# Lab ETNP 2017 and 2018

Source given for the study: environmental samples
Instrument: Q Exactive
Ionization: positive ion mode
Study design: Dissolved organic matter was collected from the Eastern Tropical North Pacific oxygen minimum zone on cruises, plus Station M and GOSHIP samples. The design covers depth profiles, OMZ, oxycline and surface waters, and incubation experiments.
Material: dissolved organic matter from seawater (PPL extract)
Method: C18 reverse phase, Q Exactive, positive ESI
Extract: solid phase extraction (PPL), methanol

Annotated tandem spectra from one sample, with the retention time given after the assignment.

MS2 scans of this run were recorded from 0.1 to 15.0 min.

dict(spectrumId=1, selectedIonMz=363.1797, charge="1+", mz=[119.0855, 145.1013, 157.1011, 159.1164, 171.1168, 173.0961, 185.1323, 187.1115, 197.1322, 211.1120, 211.1471, 215.1071, 225.1280, 229.1227, 239.1439, 243.1010, 243.1380, 253.1227, 257.1177, 257.1537, 267.1379, 271.1012, 271.1366, 271.1676, 285.1128, 285.1484, 289.1437, 299.1645, 303.1234, 303.1594, 313.1433, 317.1750, 327.1589, 331.1540, 345.1699, 363.1798], intensity=[20, 22, 25, 24, 30, 20, 22, 20, 31, 30, 24, 26, 32, 26, 31, 28, 47, 23, 30, 44, 29, 21, 34, 44, 27, 58, 21, 34, 22, 36, 35, 37, 34, 37, 59, 100], assignment=["C9H11+", "C11H13+", "C12H13+", "C12H15+", "C13H15+", "C12H13O+", "C14H17+", "C13H15O+", "C15H17+", "C15H15O+", "", "C14H15O2+", "C16H17O+", "C15H17O2+", "C17H19O+", "C15H15O3+", "C16H19O2+", "C17H17O2+", "C16H17O3+", "C17H21O2+", "C18H19O2+", "", "", "", "C17H17O4+", "C18H21O3+", "C17H21O4+", "C19H23O3+", "C17H19O5+", "C18H23O4+", "C19H21O4+", "C19H25O4+", "C20H23O4+", "C19H23O5+", "C20H25O5+", "C20H27O6+ precursor"])
Assignment: Composition C20H27O6+; not identified further. (p = 1.00). Observed at 8.02 min.

dict(spectrumId=2, selectedIonMz=377.1956, charge="1+", mz=[95.0853, 107.0856, 133.1014, 145.1008, 157.1014, 159.1170, 169.1014, 171.1172, 197.0963, 197.1322, 211.1127, 211.1482, 215.1072, 225.1279, 229.1229, 239.1428, 243.1385, 253.1225, 257.1176, 257.1540, 267.1371, 271.1328, 271.1693, 281.1530, 285.1485, 299.1281, 299.1642, 303.1595, 313.1791, 317.1386, 317.1747, 327.1591, 331.1907, 345.1701, 359.1853, 377.1959], intensity=[23, 19, 20, 24, 22, 19, 18, 19, 21, 28, 24, 21, 26, 24, 21, 31, 27, 19, 25, 28, 25, 24, 39, 22, 36, 29, 53, 19, 25, 18, 29, 32, 29, 29, 40, 100], assignment=["C7H11+", "C8H11+", "C10H13+", "C11H13+", "C12H13+", "C12H15+", "C13H13+", "C13H15+", "C14H13O+", "C15H17+", "C15H15O+", "C16H19+", "C14H15O2+", "C16H17O+", "C15H17O2+", "C17H19O+", "C16H19O2+", "", "C16H17O3+", "C17H21O2+", "C18H19O2+", "C17H19O3+", "C18H23O2+", "C19H21O2+", "C18H21O3+", "C18H19O4+", "C19H23O3+", "C18H23O4+", "C20H25O3+", "C18H21O5+", "C19H25O4+", "C20H23O4+", "C20H27O4+", "C20H25O5+", "C21H27O5+", "C21H29O6+ precursor"])
Assignment: Ion C21H29O6+, likely [M+H]+ of C21H28O6; structure open. (p = 0.86). Observed at 8.56 min.

dict(spectrumId=3, selectedIonMz=367.1748, charge="1+", mz=[107.0853, 145.1009, 157.1016, 159.1169, 171.1166, 173.0960, 183.1165, 187.1115, 189.0903, 191.1072, 201.0907, 201.1270, 203.1066, 211.1120, 215.1072, 229.1223, 233.1165, 243.1384, 247.1326, 257.1173, 257.1532, 261.1113, 261.1479, 271.1338, 275.1284, 289.1441, 293.1385, 303.1591, 307.1552, 317.1388, 331.1544, 332.1578, 335.1497, 349.1652, 350.1678, 367.1740], intensity=[6, 7, 8, 8, 6, 8, 6, 10, 6, 6, 6, 7, 6, 6, 9, 13, 7, 12, 9, 9, 6, 7, 6, 8, 11, 18, 7, 8, 9, 9, 6, 6, 7, 8, 6, 100], assignment=["C8H11+", "C11H13+", "C12H13+", "C12H15+", "C13H15+", "C12H13O+", "C14H15+", "C13H15O+", "C12H13O2+", "C12H15O2+", "C13H13O2+", "C14H17O+", "C13H15O2+", "", "C14H15O2+", "C15H17O2+", "C14H17O3+", "C16H19O2+", "C15H19O3+", "C16H17O3+", "C17H21O2+", "C15H17O4+", "C16H21O3+", "C17H19O3+", "C16H19O4+", "C17H21O4+", "C16H21O5+", "C18H23O4+", "", "C18H21O5+", "C19H23O5+", "", "C18H23O6+", "C19H25O6+", "", "C19H27O7+ precursor"])
Assignment: Ion C19H27O7+, likely [M+H]+ of C19H26O7; structure open. (p = 0.95). Observed at 7.89 min.

dict(spectrumId=4, selectedIonMz=403.1741, charge="1+", mz=[107.0855, 157.1016, 171.1170, 187.1114, 189.0907, 197.1336, 201.0905, 209.1325, 215.1060, 223.1477, 225.1282, 237.1276, 241.1226, 255.1389, 269.1177, 269.1544, 279.1368, 283.1331, 297.1483, 297.1849, 311.1637, 325.1429, 325.1797, 339.1958, 343.1541, 343.1908, 353.1750, 357.1706, 357.2066, 359.1843, 367.1898, 371.1476, 371.1868, 385.1629, 385.2032, 403.1731], intensity=[5, 4, 5, 5, 4, 4, 5, 4, 4, 4, 4, 7, 4, 5, 5, 5, 4, 7, 9, 6, 4, 7, 6, 5, 6, 5, 5, 5, 6, 5, 5, 6, 6, 7, 8, 100], assignment=["C8H11+", "C12H13+", "C13H15+", "C13H15O+", "C12H13O2+", "", "C13H13O2+", "C16H17+", "C14H15O2+", "C17H19+", "C16H17O+", "C17H17O+", "C16H17O2+", "C17H19O2+", "C17H17O3+", "C18H21O2+", "", "C18H19O3+", "C19H21O3+", "C20H25O2+", "C20H23O3+", "C20H21O4+", "C21H25O3+", "", "C20H23O5+", "", "", "C21H25O5+", "", "C21H27O5+", "", "", "", "", "", "C22H27O7+ precursor"])
Assignment: Composition C22H27O7+; not identified further. Possibly formed in the source. (p = 0.95). Observed at 8.10 min.

dict(spectrumId=5, selectedIonMz=227.1276, charge="1+", mz=[90.9766, 107.0856, 109.1012, 111.0805, 121.1013, 125.0962, 149.0962, 153.0911, 181.1224, 227.1279], intensity=[2, 6, 3, 4, 20, 28, 32, 100, 5, 9], assignment=["", "C8H11+", "", "C7H11O+", "C9H13+", "C8H13O+", "C10H13O+", "C9H13O2+", "C11H17O2+", "C12H19O4+ precursor"])
Assignment: Composition C12H19O4+; not identified further. (p = 1.00). Observed at 8.46 min.

dict(spectrumId=6, selectedIonMz=435.2004, charge="1+", mz=[107.0851, 119.0854, 121.1011, 133.1011, 157.1013, 173.0963, 185.0962, 187.1115, 225.1286, 227.1066, 237.1272, 241.1218, 251.1431, 255.1373, 269.1533, 279.1382, 283.1330, 283.1688, 297.1490, 311.1275, 311.1642, 325.1438, 329.1381, 329.1753, 339.1588, 343.1541, 343.1909, 357.1323, 357.1696, 375.1424, 375.1812, 385.1646, 403.1278, 403.1801, 417.1916, 435.2029], intensity=[12, 12, 11, 11, 12, 13, 11, 10, 13, 12, 14, 10, 12, 15, 12, 15, 14, 12, 19, 11, 16, 12, 11, 12, 22, 14, 11, 11, 25, 11, 12, 16, 14, 15, 18, 100], assignment=["C8H11+", "C9H11+", "C9H13+", "C10H13+", "C12H13+", "C12H13O+", "C13H13O+", "C13H15O+", "", "C15H15O2+", "C17H17O+", "C16H17O2+", "C18H19O+", "C17H19O2+", "C18H21O2+", "", "C18H19O3+", "C19H23O2+", "C19H21O3+", "", "C20H23O3+", "C20H21O4+", "C19H21O5+", "C20H25O4+", "C21H23O4+", "C20H23O5+", "C21H27O4+", "C20H21O6+", "C21H25O5+", "", "C21H27O6+", "C22H25O6+", "", "", "C23H29O7+", "C23H31O8+ precursor"])
Assignment: Ion C23H31O8+, likely [M+H]+ of C23H30O8; structure open. Class: Prenol lipids. (p = 0.93). Observed at 7.81 min.

dict(spectrumId=7, selectedIonMz=426.2112, charge="1+", mz=[109.0648, 183.1166, 187.1122, 211.1119, 215.1070, 225.1282, 229.1217, 243.1387, 253.1219, 257.1164, 257.1533, 271.1325, 275.1268, 281.1169, 285.1484, 289.1432, 299.1277, 303.1220, 303.1588, 313.1432, 317.1380, 317.1750, 327.1227, 331.1538, 341.1360, 345.1329, 345.1696, 349.1642, 359.1488, 363.1805, 373.1602, 377.1203, 377.1603, 385.1603, 391.1737, 409.1875], intensity=[21, 26, 28, 24, 22, 33, 31, 39, 33, 26, 26, 45, 22, 23, 46, 41, 53, 26, 40, 52, 44, 31, 26, 100, 25, 22, 31, 45, 63, 48, 27, 24, 94, 30, 99, 77], assignment=["C7H9O+", "C14H15+", "C13H15O+", "C15H15O+", "C14H15O2+", "C16H17O+", "C15H17O2+", "C16H19O2+", "", "", "C17H21O2+", "", "", "C18H17O3+", "C18H21O3+", "C17H21O4+", "C18H19O4+", "", "C18H23O4+", "C19H21O4+", "C18H21O5+", "C19H25O4+", "C19H19O5+", "C19H23O5+", "", "C19H21O6+", "C20H25O5+", "C19H25O6+", "C20H23O6+", "C20H27O6+", "", "", "C20H25O7+", "", "", ""])
Assignment: Ion C21H32NO8+, likely [M+NH4]+ of C21H28O8; structure open. (p = 0.96). Observed at 7.80 min.

dict(spectrumId=8, selectedIonMz=407.2061, charge="1+", mz=[107.0855, 123.0802, 157.1012, 171.1171, 173.0961, 199.1117, 209.1332, 223.1476, 227.1070, 227.1428, 229.1227, 241.1221, 255.1016, 255.1378, 269.1171, 269.1526, 283.1327, 283.1699, 287.1281, 297.1116, 297.1488, 301.1803, 311.1638, 315.1227, 315.1584, 329.1378, 329.1749, 347.1492, 347.1864, 357.1701, 361.2005, 371.1842, 375.1385, 375.1863, 389.1966, 407.2085], intensity=[37, 35, 33, 32, 35, 38, 44, 38, 44, 42, 34, 41, 39, 49, 42, 57, 37, 41, 51, 42, 59, 32, 40, 44, 51, 51, 81, 39, 39, 54, 36, 38, 50, 44, 61, 100], assignment=["C8H11+", "C8H11O+", "C12H13+", "C13H15+", "C12H13O+", "C14H15O+", "C16H17+", "C17H19+", "C15H15O2+", "C16H19O+", "C15H17O2+", "C16H17O2+", "", "C17H19O2+", "", "", "", "C19H23O2+", "C17H19O4+", "", "C19H21O3+", "C19H25O3+", "C20H23O3+", "", "C19H23O4+", "C19H21O5+", "C20H25O4+", "C19H23O6+", "", "C21H25O5+", "C21H29O5+", "C22H27O5+", "", "", "C22H29O6+", "C22H31O7+ precursor"])
Assignment: Ion C22H31O7+, likely [M+H]+ of C22H30O7; structure open. (p = 0.93). Observed at 8.51 min.

dict(spectrumId=9, selectedIonMz=375.1796, charge="1+", mz=[121.1014, 157.1014, 159.1168, 169.1010, 171.1168, 173.0961, 183.1167, 195.1169, 197.0960, 197.1326, 209.1328, 213.1277, 223.1120, 223.1485, 225.1271, 227.1068, 227.1431, 237.1281, 241.1219, 255.1018, 255.1381, 269.1532, 279.1378, 283.1329, 283.1691, 297.1485, 311.1642, 315.1225, 315.1589, 325.1436, 329.1747, 339.1592, 343.1542, 357.1686, 357.2073, 375.1791], intensity=[10, 9, 9, 11, 10, 9, 14, 9, 8, 10, 10, 9, 9, 11, 9, 10, 10, 11, 14, 9, 17, 20, 11, 12, 9, 21, 11, 9, 20, 12, 17, 9, 20, 19, 9, 100], assignment=["C9H13+", "C12H13+", "C12H15+", "C13H13+", "C13H15+", "C12H13O+", "C14H15+", "C15H15+", "C14H13O+", "C15H17+", "C16H17+", "C15H17O+", "C16H15O+", "C17H19+", "C16H17O+", "C15H15O2+", "C16H19O+", "C17H17O+", "C16H17O2+", "C16H15O3+", "C17H19O2+", "C18H21O2+", "C19H19O2+", "C18H19O3+", "C19H23O2+", "C19H21O3+", "C20H23O3+", "C18H19O5+", "C19H23O4+", "C20H21O4+", "C20H25O4+", "C21H23O4+", "C20H23O5+", "C21H25O5+", "", "C21H27O6+ precursor"])
Assignment: Composition C21H27O6+; not identified further. (p = 1.00). Observed at 8.32 min.

dict(spectrumId=10, selectedIonMz=249.2060, charge="1+", mz=[79.0543, 84.9597, 91.0542, 93.0700, 97.1013, 105.0696, 107.0855, 109.0648, 115.1117, 117.0910, 119.0855, 121.1015, 122.1086, 131.0856, 133.1013, 143.0853, 145.1012, 147.0803, 147.1167, 149.0966, 157.1010, 161.0962, 161.1328, 168.9510, 171.1168, 173.1538, 175.1120, 185.0967, 189.0911, 189.1268, 203.1072, 203.1437, 217.0869, 217.1227, 231.1020, 231.1385], intensity=[5, 8, 5, 7, 11, 6, 21, 5, 100, 54, 10, 12, 14, 7, 8, 6, 9, 7, 7, 7, 6, 10, 5, 6, 5, 49, 9, 5, 26, 14, 10, 11, 7, 5, 7, 16], assignment=["C6H7+", "", "C7H7+", "C7H9+", "C7H13+", "C8H9+", "C8H11+", "C7H9O+", "C7H15O+", "C6H13O2+", "C9H11+", "C9H13+", "", "", "C10H13+", "", "", "", "C11H15+", "", "", "", "C12H17+", "", "", "C10H21O2+", "", "", "", "", "", "", "", "", "", ""])
Assignment: Ion C13H29O4+, likely [M+H]+ of C13H28O4; structure open. Class: Organooxygen compounds. (p = 0.98). Observed at 8.06 min.

dict(spectrumId=11, selectedIonMz=379.1747, charge="1+", mz=[119.0856, 145.1013, 157.1015, 159.1165, 171.1166, 177.0906, 185.0960, 185.1323, 187.1114, 199.1112, 203.1071, 213.1276, 217.1218, 227.1070, 227.1424, 229.1230, 231.1022, 231.1380, 241.1224, 245.1158, 255.1378, 259.1328, 269.1170, 273.1481, 283.1328, 287.1274, 301.1434, 301.1795, 305.1385, 315.1585, 319.1542, 329.1380, 333.1693, 347.1485, 361.1641, 379.1736], intensity=[16, 16, 20, 16, 20, 16, 18, 19, 17, 29, 17, 30, 23, 25, 17, 18, 16, 25, 37, 20, 33, 35, 30, 31, 32, 24, 50, 22, 17, 21, 27, 37, 22, 33, 31, 100], assignment=["C9H11+", "C11H13+", "C12H13+", "C12H15+", "C13H15+", "C11H13O2+", "C13H13O+", "C14H17+", "C13H15O+", "C14H15O+", "C13H15O2+", "C15H17O+", "C14H17O2+", "C15H15O2+", "C16H19O+", "C15H17O2+", "C14H15O3+", "C15H19O2+", "C16H17O2+", "", "C17H19O2+", "C16H19O3+", "C17H17O3+", "C17H21O3+", "C18H19O3+", "C17H19O4+", "C18H21O4+", "C19H25O3+", "C17H21O5+", "C19H23O4+", "C18H23O5+", "C19H21O5+", "C19H25O5+", "C19H23O6+", "C20H25O6+", "C20H27O7+ precursor"])
Assignment: Ion C20H27O7+, likely [M+H]+ of C20H26O7; structure open. (p = 0.89). Observed at 7.79 min.

dict(spectrumId=12, selectedIonMz=228.1957, charge="1+", mz=[79.0544, 81.0700, 83.0856, 85.0649, 91.0542, 93.0699, 95.0855, 97.0648, 97.1012, 99.0804, 105.0700, 107.0856, 109.1012, 111.0804, 111.1168, 115.0755, 119.0855, 121.1010, 123.0806, 123.1166, 125.0963, 129.0910, 133.1012, 135.1166, 137.0960, 147.1168, 149.1326, 151.1113, 151.1481, 155.1065, 163.9404, 175.1482, 193.1586, 210.1852, 211.1694, 228.1959], intensity=[5, 39, 38, 5, 6, 15, 100, 9, 27, 3, 6, 8, 65, 13, 5, 3, 17, 5, 5, 8, 3, 3, 23, 6, 8, 13, 7, 3, 11, 2, 3, 68, 28, 3, 8, 13], assignment=["C6H7+", "C6H9+", "C6H11+", "C5H9O+", "C7H7+", "C7H9+", "C7H11+", "C6H9O+", "C7H13+", "", "C8H9+", "C8H11+", "C8H13+", "C7H11O+", "C8H15+", "", "C9H11+", "C9H13+", "C8H11O+", "C9H15+", "", "", "C10H13+", "C10H15+", "", "C11H15+", "C11H17+", "", "C11H19+", "", "", "C13H19+", "C13H21O+", "", "C13H23O2+", "C13H26NO2+ precursor"])
Assignment: Composition C13H26NO2+; not identified further. Class: Fatty Acyls. (p = 1.00). Observed at 8.21 min.

dict(spectrumId=13, selectedIonMz=172.1694, charge="1+", mz=[116.1070, 130.1590, 130.9658, 148.9769, 172.1695], intensity=[19, 19, 1, 2, 100], assignment=["C6H14NO+", "C8H20N+", "", "", "C10H22NO+ precursor"])
Assignment: Ion C10H22NO+, likely [M+H]+ of C10H21NO; structure open. Class: Carboxylic acids and derivatives. (p = 0.98). Observed at 8.40 min.
Ranked candidates for C10H21NO [M+H]+: N,N-Dibutylacetamide, CCCCN(CCCC)C(C)=O 0.17 | something else 0.83

dict(spectrumId=14, selectedIonMz=244.1906, charge="1+", mz=[81.0700, 83.0856, 93.0698, 95.0854, 97.0647, 107.0854, 109.1011, 111.0803, 121.1011, 135.1167, 149.1324, 159.1168, 166.1589, 167.1429, 177.1273, 184.1695, 194.1537, 212.1644, 244.1901], intensity=[7, 8, 6, 4, 4, 6, 3, 4, 4, 3, 28, 6, 21, 13, 4, 5, 4, 100, 2], assignment=["C6H9+", "C6H11+", "C7H9+", "", "", "C8H11+", "", "", "C9H13+", "", "C11H17+", "C12H15+", "C11H20N+", "C11H19O+", "C12H17O+", "C11H22NO+", "C12H20NO+", "C12H22NO2+", "C13H26NO3+ precursor"])
Assignment: Ion C13H26NO3+, likely [M+H]+ of C13H25NO3; structure open. Class: Fatty Acyls. (p = 1.00). Observed at 8.34 min.

dict(spectrumId=15, selectedIonMz=428.2274, charge="1+", mz=[185.1319, 213.1275, 215.1427, 227.1069, 227.1433, 231.1011, 241.1221, 245.1171, 245.1528, 255.1380, 259.1333, 273.1487, 283.1330, 287.1278, 287.1642, 289.1801, 291.1588, 301.1435, 315.1588, 319.1173, 319.1544, 329.1390, 333.1328, 333.1696, 343.1539, 347.1485, 347.1861, 351.1426, 351.1815, 361.1649, 365.1979, 375.1797, 379.1754, 387.1812, 393.1946, 411.2078], intensity=[28, 57, 32, 21, 37, 26, 42, 22, 22, 48, 34, 56, 39, 22, 38, 22, 22, 53, 100, 26, 45, 25, 24, 93, 22, 22, 31, 27, 37, 56, 32, 22, 62, 33, 39, 38], assignment=["C14H17+", "C15H17O+", "C15H19O+", "C15H15O2+", "C16H19O+", "C14H15O3+", "", "", "C16H21O2+", "", "", "", "C18H19O3+", "", "C18H23O3+", "C18H25O3+", "C17H23O4+", "C18H21O4+", "C19H23O4+", "", "C18H23O5+", "C19H21O5+", "C18H21O6+", "C19H25O5+", "C20H23O5+", "C19H23O6+", "C20H27O5+", "", "", "C20H25O6+", "", "C21H27O6+", "C20H27O7+", "", "", ""])
Assignment: Ion C21H34NO8+, likely [M+NH4]+ of C21H30O8; structure open. (p = 0.98). Observed at 8.27 min.
